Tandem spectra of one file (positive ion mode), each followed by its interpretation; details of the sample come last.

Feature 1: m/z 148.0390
strong (>30%): 92.049 [C6H6N+ loss of C2O2] 110.060 148.039 [C8H6NO2+ (precursor)]
medium (5-30%): 65.039 [C5H5+ loss of C3HNO2] 84.081 121.029 [C7H5O2+ loss of HCN] 138.055
weak (<5%): 84.045 97.008 107.950 120.044 125.961 130.967 133.925
-> Ion formula C8H6NO2+; adduct and structure open. Estimated probability 1.00. Eluted at 1.7 min.

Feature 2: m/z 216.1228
strong (>30%): 87.044 [C4H7O2+] 216.123 [C10H18NO4+ (precursor)]
medium (5-30%): 88.039 [C3H6NO2+] 91.911 113.060 [C6H9O2+] 114.055 [C5H8NO2+] 124.076 [C7H10NO+ loss of C3H8O3] 130.050 [C5H8NO3+ loss of C5H10O] 142.086 [C7H12NO2+ loss of C3H6O2] 144.081 [C10H10N+ loss of H8O4] 184.096 [C9H14NO3+ loss of CH4O]
weak (<5%): 65.930
-> Ion formula C10H18NO4+; adduct and structure open. Estimated probability 0.97. Eluted at 1.8 min.

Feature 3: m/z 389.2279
strong (>30%): 84.081 [C5H10N+] 128.071 [C6H10NO2+] 130.086 [C6H12NO2+] 142.086 [C7H12NO2+] 203.102 [C8H15N2O4+] 389.228 [C18H33N2O7+ (precursor)]
medium (5-30%): 57.014 98.097 [C6H12N+] 210.063 236.994 316.983
-> C18H33N2O7+; most likely C18H32N2O7 as [M+H]+. No structure assigned. Estimated probability 0.92. Eluted at 1.9 min.

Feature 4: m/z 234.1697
strong (>30%): 104.070 [C4H10NO2+] 156.138 [C9H18NO+ loss of C2H6O3] 174.149 [C9H20NO2+ loss of C2H4O2] 234.170 [C11H24NO4+ (precursor)]
medium (5-30%): 62.060 [C2H8NO+] 77.934 84.080 [C5H10N+] 91.912 104.023 108.029 [C2H6NO4+] 132.066 [C5H10NO3+] 199.103 216.159 [C11H22NO3+ loss of H2O]
-> C11H24NO4+; most likely C11H23NO4 as [M+H]+. No structure assigned. Estimated probability 0.95. Eluted at 1.9 min.
Ranked candidates for C11H23NO4 [M+H]+: CCCCCC(O)C(CC(=O)O)NCCO (in silico): 0.10; something else: 0.90

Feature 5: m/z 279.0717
strong (>30%): 180.041 [C7H6N3O3+ loss of C4H5NO2] 233.067 [C10H9N4O3+ loss of CH2O2] 279.071 [C11H11N4O5+ (precursor)]
medium (5-30%): 84.081 164.045 [C7H6N3O2+] 205.072 [C9H9N4O2+ loss of C2H2O3] 208.035 [C8H6N3O4+ loss of C3H5NO] 261.062 [C11H9N4O4+ loss of H2O]
weak (<5%): 55.080 63.923 70.065 72.081 155.111 215.055
-> C11H11N4O5+; most likely C11H10N4O5 as [M+H]+. No structure assigned. Estimated probability 0.82. Eluted at 2.1 min.
Ranked candidates for C11H10N4O5 [M+H]+: CC(NC(=O)c1ccc2c(=O)[nH]c(=O)[nH]c2n1)C(=O)O (in silico): 0.13; something else: 0.87

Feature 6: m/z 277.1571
strong (>30%): 70.065 [C4H8N+] 118.068 [C5H12NS+] 120.081 [C8H10N+]
medium (5-30%): 277.156 [C12H25N2O3S+ (precursor)]
weak (<5%): 61.011 69.034 72.081 84.044 84.081 [C5H10N+] 89.059 91.914 123.875 188.071
-> C12H25N2O3S+; most likely C12H24N2O3S as [M+H]+. No structure assigned. Estimated probability 0.98. Eluted at 2.1 min.

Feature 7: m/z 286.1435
strong (>30%): 186.091 [C12H12NO+] 286.144 [C17H20NO3+ (precursor)]
medium (5-30%): 55.055 [C4H7+] 70.065 [C4H8N+] 101.060 [C5H9O2+]
weak (<5%): 83.049 [C5H7O+] 84.081 [C5H10N+] 93.915 140.824 223.083 275.078
-> Ion formula C17H20NO3+; adduct and structure open. Estimated probability 1.00. Eluted at 2.2 min.

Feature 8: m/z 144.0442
strong (>30%): 116.049 [C8H6N+ loss of CO]
medium (5-30%): 84.960 89.038 [C7H5+ loss of C2HNO] 102.970 122.019 144.046
weak (<5%): 74.060 88.039 98.060 98.096 117.070
-> Ion formula C9H6NO+; adduct and structure open. Estimated probability 0.91. Eluted at 2.4 min.

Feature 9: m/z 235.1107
strong (>30%): 102.037 [C4H8NS+] 149.074 [C5H13N2OS+ loss of C4H6O2] 158.081 [C7H12NO3+ loss of C2H7NS] 235.111 [C9H19N2O3S+ (precursor)]
medium (5-30%): 61.011 [C2H5S+] 72.045 [C3H6NO+] 78.037 [C2H8NS+] 87.044 [C4H7O2+] 98.060 [C5H8NO+] 114.037 [C5H8NS+] 116.071 [C5H10NO2+] 120.048 [C4H10NOS+] 131.064 [C5H11N2S+] 132.048 [C5H10NOS+] 140.071 [C7H10NO2+ loss of C2H9NOS] 164.074 [C6H14NO2S+ loss of C3H5NO]
weak (<5%): 69.034 [C4H5O+] 175.054 [C6H11N2O2S+ loss of C3H8O]
-> C9H19N2O3S+; most likely C9H18N2O3S as [M+H]+. No structure assigned. Estimated probability 0.95. Eluted at 2.4 min.
Ranked candidates for C9H18N2O3S [M+H]+: CC(O)CC(=O)NCCC(=O)NCCS (in silico): 0.13; something else: 0.87

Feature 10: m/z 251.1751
strong (>30%): 101.060 [C5H9O2+] 151.122 [C9H15N2+] 251.175 [C14H23N2O2+ (precursor)]
medium (5-30%): 52.041 55.055 [C4H7+] 83.049 [C5H7O+] 189.102 [C11H13N2O+ loss of C3H10O] 207.076 233.093 233.116 248.233
weak (<5%): 52.939
-> Ion formula C14H23N2O2+; adduct and structure open. Estimated probability 0.99. Eluted at 2.5 min.

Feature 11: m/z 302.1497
strong (>30%): 70.065 159.092 [C10H11N2+] 285.123 [C16H17N2O3+ loss of NH3]
medium (5-30%): 84.081 114.055 116.070 132.081 [C9H10N+] 142.122 144.081 [C10H10N+] 170.060 [C11H8NO+] 172.075
weak (<5%): 56.027 130.065 188.072 232.860 254.733 257.127 302.147 [C16H20N3O3+ (precursor)]
-> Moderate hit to trp-pro, NC(Cc1c[nH]c2ccccc12)C(=O)N1CCCC1C(=O)O; C16H19N3O3 as [M+H]+. The formula is firmer than the structure. Eluted at 2.5 min.

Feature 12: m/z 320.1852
strong (>30%): 320.187 [C18H26NO4+ (precursor)]
medium (5-30%): 84.081 [C5H10N+] 220.133 [C13H18NO2+]
weak (<5%): 55.055 [C4H7+] 70.065 [C4H8N+] 101.060 [C5H9O2+] 124.010 147.054 290.003
-> Ion formula C18H26NO4+; adduct and structure open. Estimated probability 0.98. Eluted at 2.6 min.

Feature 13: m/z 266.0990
strong (>30%): 118.032 [C4H8NOS+] 147.058 [C5H11N2OS+] 266.099 [C9H20N3O2S2+ (precursor)]
medium (5-30%): 150.004 [C4H8NOS2+] 195.062 [C6H15N2OS2+ loss of C3H5NO] 237.073 [C8H17N2O2S2+ loss of CH3N]
weak (<5%): 71.061 [C3H7N2+] 72.081 77.006 [C2H5OS+] 84.081 116.836 120.081 121.064 149.074 204.138 225.178 234.086
-> C9H20N3O2S2+; most likely C9H19N3O2S2 as [M+H]+. No structure assigned. Estimated probability 0.95. Eluted at 2.6 min.
Ranked candidates for C9H19N3O2S2 [M+H]+: CC(=O)NCCSSCCNC(=O)CCN (in silico): 0.21; something else: 0.79

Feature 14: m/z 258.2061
strong (>30%): 240.196 [C14H26NO2+ loss of H2O] 258.206 [C14H28NO3+ (precursor)]
medium (5-30%): 222.185 [C14H24NO+ loss of 2 H2O]
weak (<5%): 70.065 [C4H8N+] 81.070 95.085 241.199
-> C14H28NO3+; most likely C14H27NO3 as [M+H]+. No structure assigned. Estimated probability 0.95. Eluted at 2.7 min.
Ranked candidates for C14H27NO3 [M+H]+: CC1NC(CCCCCCCC(=O)O)CCC1O: 0.21; something else: 0.79

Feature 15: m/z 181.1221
strong (>30%): 121.101 [C9H13+ loss of C2H4O2]
medium (5-30%): 79.054 [C6H7+] 81.070 [C6H9+] 93.070 [C7H9+ loss of C4H8O2] 107.085 [C8H11+ loss of C3H6O2] 119.086 [C9H11+ loss of C2H6O2] 135.117 [C10H15+ loss of CH2O2] 145.101 [C11H13+ loss of 2 H2O] 163.112 [C11H15O+ loss of H2O] 181.122 [C11H17O2+ (precursor)]
weak (<5%): 122.104 136.076
-> Ion formula C11H17O2+; adduct and structure open. Possibly formed in the source. Estimated probability 1.00. Eluted at 2.7 min.

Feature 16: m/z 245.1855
strong (>30%): 72.081 [C4H10N+] 86.096 [C5H12N+] 146.117 [C7H16NO2+ loss of C5H9NO]
medium (5-30%): 70.065 [C4H8N+]
weak (<5%): 55.055 84.081 86.060 121.101 245.187 [C12H25N2O3+ (precursor)]
-> C12H25N2O3+; most likely C12H24N2O3 as [M+H]+. No structure assigned. Class: Carboxylic acids and derivatives. Estimated probability 1.00. Eluted at 2.7 min.

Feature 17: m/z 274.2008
strong (>30%): 274.201 [C14H28NO4+ (precursor)]
medium (5-30%): 55.055 [C4H7+] 84.081 [C5H10N+] 100.076 [C5H10NO+] 101.060 [C5H9O2+] 112.076 [C6H10NO+] 156.138 [C9H18NO+] 174.149 [C9H20NO2+] 238.180 [C14H24NO2+ loss of 2 H2O]
weak (<5%): 69.070 [C5H9+] 83.049 [C5H7O+] 93.070 [C7H9+] 110.060 [C6H8NO+] 121.064 [C8H9O+] 130.086 [C6H12NO2+] 172.112 [C12H14N+] 210.185 [C13H24NO+ loss of CH2O2 + H2O] 230.119
-> C14H28NO4+; most likely C14H27NO4 as [M+H]+. No structure assigned. Class: Fatty Acyls. Estimated probability 0.98. Eluted at 2.7 min.
Ranked candidates for C14H27NO4 [M+H]+: O=C(O)CCCCCCCCNCCCCC(=O)O (in silico): 0.16; something else: 0.84

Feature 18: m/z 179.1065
strong (>30%): 119.085 [C9H11+ loss of C2H4O2] 133.101 [C10H13+ loss of CH2O2]
medium (5-30%): 91.054 [C7H7+ loss of C4H8O2] 105.070 [C8H9+ loss of C3H6O2] 117.070 [C9H9+ loss of C2H6O2] 137.096 [C9H13O+ loss of C2H2O] 161.096 [C11H13O+ loss of H2O] 179.106 [C11H15O2+ (precursor)]
weak (<5%): 79.054 [C6H7+] 93.070 [C7H9+ loss of C4H6O2] 120.089 135.080 [C9H11O+ loss of C2H4O]
-> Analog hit: 3-hydroxy-4,6-nonadienoic acid | CCC=CC=CC(O)CC(=O)O | [M+H-H2O]+ | delta +26.0157 | +C2H2. That gives C11H15O2+. Likely change: C2H2 more (two carbons and a double bond). The formula is firmer than the structure. Eluted at 2.7 min.

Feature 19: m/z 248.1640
strong (>30%): 148.112 [C10H14N+] 248.164 [C15H22NO2+ (precursor)]
medium (5-30%): 55.055 [C4H7+] 83.049 [C5H7O+] 101.060 [C5H9O2+]
weak (<5%): 59.049 206.123 230.128
-> Ion formula C15H22NO2+; adduct and structure open. Estimated probability 1.00. Eluted at 2.8 min.

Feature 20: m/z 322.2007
strong (>30%): 204.138 [C13H18NO+] 222.149 [C13H20NO2+] 322.201 [C18H28NO4+ (precursor)]
medium (5-30%): 55.055 [C4H7+] 101.060 [C5H9O2+]
weak (<5%): 83.049 [C5H7O+] 84.081 176.144 [C12H18N+] 205.141 222.127 222.169 234.084
-> Ion formula C18H28NO4+; adduct and structure open. Estimated probability 1.00. Eluted at 2.8 min.

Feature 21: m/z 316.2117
strong (>30%): 112.076 [C6H10NO+] 130.086 [C6H12NO2+] 316.212 [C16H30NO5+ (precursor)]
medium (5-30%): 84.081 [C5H10N+] 100.075 [C5H10NO+] 101.060 [C5H9O2+]
weak (<5%): 126.091 298.201 [C16H28NO4+ loss of H2O]
-> C16H30NO5+; most likely C16H29NO5 as [M+H]+. No structure assigned. Estimated probability 0.72. Eluted at 2.8 min.

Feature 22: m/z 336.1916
strong (>30%): 336.192 [C17H26N3O4+ (precursor)]
medium (5-30%): 101.060 [C5H9O2+] 166.086 [C9H12NO2+] 194.081 [C10H12NO3+] 209.129 [C11H17N2O2+] 290.186 [C16H24N3O2+ loss of CH2O2]
weak (<5%): 55.055 [C4H7+] 77.931 83.049 [C5H7O+] 84.081 [C5H10N+] 86.096 [C5H12N+] 124.075 [C7H10NO+] 142.085 [C7H12NO2+] 148.076 [C9H10NO+] 157.048 167.090 195.085
-> C17H26N3O4+; most likely C17H25N3O4 as [M+H]+. No structure assigned. Estimated probability 0.72. Eluted at 2.9 min.

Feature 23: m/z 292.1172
strong (>30%): 250.107 [C13H16NO4+ loss of C2H2O] 274.107 [C15H16NO4+ loss of H2O] 292.117 [C15H18NO5+ (precursor)]
medium (5-30%): 83.049 [C5H7O+] 84.081 [C5H10N+] 128.070 [C6H10NO2+] 192.138 [C12H18NO+ loss of C3O4] 204.101 246.113 [C14H16NO3+ loss of CH2O2] 246.158 269.032 275.109
weak (<5%): 86.020 106.059 166.050 [C8H8NO3+]
-> Ion formula C15H18NO5+; adduct and structure open. Estimated probability 0.98. Eluted at 2.9 min.

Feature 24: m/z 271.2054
strong (>30%): 253.195 [C19H25+ loss of H2O] 271.206 [C19H27O+ (precursor)]
medium (5-30%): 159.117 [C12H15+]
weak (<5%): 69.070 [C5H9+] 81.070 [C6H9+] 84.081 91.054 [C7H7+] 93.070 [C7H9+] 95.085 [C7H11+] 119.085 [C9H11+] 123.080 [C8H11O+] 131.085 [C10H11+] 147.117 [C11H15+] 161.132 [C12H17+] 189.127 [C13H17O+ loss of C6H10] 197.132 [C15H17+ loss of C4H10O] 213.166 253.158
-> The ion is best explained as C19H27O+. Eluted at 2.9 min.

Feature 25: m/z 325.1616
strong (>30%): 263.161 [C14H24NaO3+ loss of CH2O3]
medium (5-30%): 264.165 307.151 [C15H24NaO5+ loss of H2O] 325.161 [C15H26NaO6+ (precursor)]
weak (<5%): 84.081 244.042 308.154
-> C15H26NaO6+; most likely C15H26O6 as [M+Na]+. No structure assigned. Estimated probability 0.99. Eluted at 3.0 min.

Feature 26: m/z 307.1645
strong (>30%): 138.091 [C8H12NO+] 164.070 [C9H10NO2+]
medium (5-30%): 136.075 [C8H10NO+] 152.071 [C8H10NO2+] 170.081 [C8H12NO3+] 182.081 [C9H12NO3+] 206.154 [C13H20NO+]
weak (<5%): 55.055 101.060 124.076 [C7H10NO+] 126.091 222.112
-> Ion formula C16H23N2O4+; adduct and structure open. Estimated probability 0.99. Eluted at 3.0 min.

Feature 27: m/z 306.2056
strong (>30%): 306.206 [C18H28NO3+ (precursor)]
medium (5-30%): 55.055 [C4H7+] 101.060 [C5H9O2+] 164.070 [C9H10NO2+] 206.154 [C13H20NO+] 222.112 [C12H16NO3+ loss of C6H12]
weak (<5%): 83.049 [C5H7O+] 104.082 122.951 148.133 [C7H18NO2+] 152.071 [C8H10NO2+] 174.067 182.081 [C9H12NO3+] 182.190 [C12H24N+] 220.133 [C13H18NO2+ loss of C5H10O]
-> Ion formula C18H28NO3+; adduct and structure open. Estimated probability 0.97. Eluted at 3.0 min.

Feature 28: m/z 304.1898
strong (>30%): 204.138 [C13H18NO+] 304.190 [C18H26NO3+ (precursor)]
medium (5-30%): 55.055 [C4H7+] 101.060 [C5H9O2+] 124.076 [C7H10NO+] 180.102 [C10H14NO2+] 181.104 220.097 [C12H14NO3+ loss of C6H12] 235.120 [C13H17NO3+•]
weak (<5%): 83.050 [C5H7O+] 135.068 [C8H9NO+•] 166.105 273.847
-> Ion formula C18H26NO3+; adduct and structure open. Estimated probability 0.93. Eluted at 3.0 min.

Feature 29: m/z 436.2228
strong (>30%): 348.122 [C21H18NO4+ loss of C4H12N2] 436.222 [C25H30N3O4+ (precursor)]
medium (5-30%): 70.066 [C4H8N+] 72.081 [C4H10N+] 78.027 84.081 [C5H10N+] 139.057 265.084 [C15H11N3O2+•] 291.064 [C18H11O4+] 347.962 368.027 419.199
-> C25H30N3O4+; most likely C25H29N3O4 as [M+H]+. No structure assigned. Estimated probability 0.94. Eluted at 3.1 min.
Ranked candidates for C25H29N3O4 [M+H]+: Cadabicine, O=C1C=Cc2ccc(O)c(c2)Oc2ccc(cc2)C=CC(=O)NCCCNCCCCN1: 0.22; O=C1C=Cc2ccc(cc2)Oc2cc(ccc2O)C=CC(=O)NCCCNCCCCN1 (in silico): 0.06; something else: 0.72

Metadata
Species: Mus musculus
Mass spectrometer: Q Exactive
Study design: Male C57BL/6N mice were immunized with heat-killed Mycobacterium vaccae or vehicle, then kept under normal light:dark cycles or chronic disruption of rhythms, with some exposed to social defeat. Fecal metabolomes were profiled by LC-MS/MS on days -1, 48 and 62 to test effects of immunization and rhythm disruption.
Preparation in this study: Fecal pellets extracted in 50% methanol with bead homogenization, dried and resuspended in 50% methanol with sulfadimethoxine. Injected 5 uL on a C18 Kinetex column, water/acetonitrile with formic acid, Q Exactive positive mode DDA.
Social defeat: SHC
Material: feces
Strain: C57BL/6N
Setting: normal light:dark cycle
Time: day 48
Treatment: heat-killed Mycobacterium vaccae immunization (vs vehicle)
Latitude and longitude as deposited: 40.10 N, 107.25 W
Method: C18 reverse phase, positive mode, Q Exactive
Dataset: ONR Primary - Stool
Tags: GNPS, stool, sleep, metabolomics
